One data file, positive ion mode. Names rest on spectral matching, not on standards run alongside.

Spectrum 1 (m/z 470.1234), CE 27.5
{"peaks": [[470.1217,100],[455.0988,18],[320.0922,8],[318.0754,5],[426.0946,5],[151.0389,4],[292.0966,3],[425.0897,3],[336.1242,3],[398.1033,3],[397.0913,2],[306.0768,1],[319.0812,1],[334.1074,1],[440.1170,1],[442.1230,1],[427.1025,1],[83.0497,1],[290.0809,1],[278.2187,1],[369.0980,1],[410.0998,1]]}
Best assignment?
Ion formula C27H20NO7+; adduct and structure open.
Fragment ions: 83.0497 = C5H7O+; 151.0389 = C8H7O3+; 290.0809 = C18H12NO3+; 292.0966 = C18H14NO3+; 306.0768 = C18H12NO4+; 318.0754 = C19H12NO4+; 320.0922 = C19H14NO4+; 334.1074 = C20H16NO4+; 398.1033 = C24H16NO5+ (loss of C3H4O2); 425.0897 = C25H15NO6+•; 455.0988 = C26H17NO7+•; 470.1217 = precursor

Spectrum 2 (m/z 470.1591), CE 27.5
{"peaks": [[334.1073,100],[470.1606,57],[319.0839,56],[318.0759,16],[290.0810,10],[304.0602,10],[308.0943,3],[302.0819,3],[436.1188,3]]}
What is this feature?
Ion formula C28H24NO6+; adduct and structure open.
Fragment ions: 290.0810 = C18H12NO3+; 304.0602 = C18H10NO4+; 318.0759 = C19H12NO4+; 319.0839 = C19H13NO4+•; 334.1073 = C20H16NO4+; 470.1606 = precursor

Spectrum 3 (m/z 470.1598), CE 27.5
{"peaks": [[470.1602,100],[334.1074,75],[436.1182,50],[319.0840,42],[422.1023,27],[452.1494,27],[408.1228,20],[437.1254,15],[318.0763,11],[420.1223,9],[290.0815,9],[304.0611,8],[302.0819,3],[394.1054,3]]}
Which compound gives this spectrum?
Tentative composition C28H24NO6+.
Fragment ions: 290.0815 = C18H12NO3+; 302.0819 = C19H12NO3+; 304.0611 = C18H10NO4+; 318.0763 = C19H12NO4+; 319.0840 = C19H13NO4+•; 334.1074 = C20H16NO4+; 408.1228 = C26H18NO4+ (loss of C2H6O2); 420.1223 = C27H18NO4+ (loss of CH6O2); 422.1023 = C26H16NO5+ (loss of C2H8O); 436.1182 = C27H18NO5+ (loss of CH6O); 437.1254 = C27H19NO5+•; 452.1494 = C28H22NO5+ (loss of H2O); 470.1602 = precursor

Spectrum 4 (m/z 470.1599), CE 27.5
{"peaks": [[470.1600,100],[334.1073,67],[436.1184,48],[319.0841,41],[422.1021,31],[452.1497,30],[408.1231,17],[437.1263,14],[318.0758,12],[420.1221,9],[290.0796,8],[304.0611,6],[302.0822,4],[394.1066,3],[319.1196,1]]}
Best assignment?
Tentative composition C28H24NO6+.
Fragment ions: 290.0796 = C15H14O6+•; 302.0822 = C19H12NO3+; 304.0611 = C18H10NO4+; 318.0758 = C19H12NO4+; 319.0841 = C19H13NO4+•; 334.1073 = C20H16NO4+; 394.1066 = C25H16NO4+ (loss of C3H8O2); 408.1231 = C26H18NO4+ (loss of C2H6O2); 420.1221 = C27H18NO4+ (loss of CH6O2); 422.1021 = C26H16NO5+ (loss of C2H8O); 436.1184 = C27H18NO5+ (loss of CH6O); 437.1263 = C27H19NO5+•; 452.1497 = C28H22NO5+ (loss of H2O); 470.1600 = precursor

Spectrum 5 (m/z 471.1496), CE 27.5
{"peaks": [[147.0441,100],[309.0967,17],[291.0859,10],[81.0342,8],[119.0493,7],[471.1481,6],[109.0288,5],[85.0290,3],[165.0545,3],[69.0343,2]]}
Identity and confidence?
C21H28O13, [M+H-H2O]+, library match (level 2). SMILES O=C(C=Cc1ccc(O)cc1)OCC1OC(O)C(OC2OC(CO)C(O)C(O)C2O)C(O)C1O Stereochemistry is not determined. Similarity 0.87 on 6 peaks.
Fragment ions: 81.0342 = C5H5O+; 119.0493 = C8H7O+; 147.0441 = C9H7O2+; 165.0545 = C9H9O3+; 291.0859 = C15H15O6+; 309.0967 = C15H17O7+; 471.1481 = precursor

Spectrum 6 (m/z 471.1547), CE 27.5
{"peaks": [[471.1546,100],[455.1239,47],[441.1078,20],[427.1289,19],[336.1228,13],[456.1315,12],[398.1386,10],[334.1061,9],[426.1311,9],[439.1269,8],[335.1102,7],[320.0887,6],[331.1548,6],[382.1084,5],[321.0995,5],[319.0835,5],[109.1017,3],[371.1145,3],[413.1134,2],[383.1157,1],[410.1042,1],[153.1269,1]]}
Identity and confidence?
Ion formula C27H23N2O6+; adduct and structure open.
Fragment ions: 109.1017 = C8H13+; 319.0835 = C19H13NO4+•; 321.0995 = C19H15NO4+•; 336.1228 = C20H18NO4+; 382.1084 = C24H16NO4+ (loss of C3H7NO2); 398.1386 = C25H20NO4+ (loss of C2H3NO2); 427.1289 = C25H19N2O5+ (loss of C2H4O); 441.1078 = C25H17N2O6+ (loss of C2H6); 455.1239 = C26H19N2O6+ (loss of CH4); 456.1315 = C26H20N2O6+•; 471.1546 = precursor

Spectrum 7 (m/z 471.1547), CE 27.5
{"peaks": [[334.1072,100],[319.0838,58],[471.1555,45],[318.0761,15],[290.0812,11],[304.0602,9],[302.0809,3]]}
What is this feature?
Ion formula C27H23N2O6+; adduct and structure open.
Fragment ions: 290.0812 = C18H12NO3+; 304.0602 = C18H10NO4+; 318.0761 = C19H12NO4+; 319.0838 = C19H13NO4+•; 334.1072 = C20H16NO4+; 471.1555 = precursor

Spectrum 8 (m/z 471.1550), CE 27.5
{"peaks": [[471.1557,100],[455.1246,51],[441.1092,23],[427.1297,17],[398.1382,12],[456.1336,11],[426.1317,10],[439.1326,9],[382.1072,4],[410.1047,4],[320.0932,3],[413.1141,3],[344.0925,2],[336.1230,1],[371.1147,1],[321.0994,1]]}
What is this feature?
Ion formula C27H23N2O6+; adduct and structure open.
Fragment ions: 320.0932 = C19H14NO4+; 382.1072 = C24H16NO4+ (loss of C3H7NO2); 398.1382 = C25H20NO4+ (loss of C2H3NO2); 413.1141 = C24H17N2O5+ (loss of C3H6O); 427.1297 = C25H19N2O5+ (loss of C2H4O); 441.1092 = C25H17N2O6+ (loss of C2H6); 455.1246 = C26H19N2O6+ (loss of CH4); 456.1336 = C26H20N2O6+•; 471.1557 = precursor

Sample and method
Source given for the study: Coptis chinensis
Instrument: Q Exactive
Title: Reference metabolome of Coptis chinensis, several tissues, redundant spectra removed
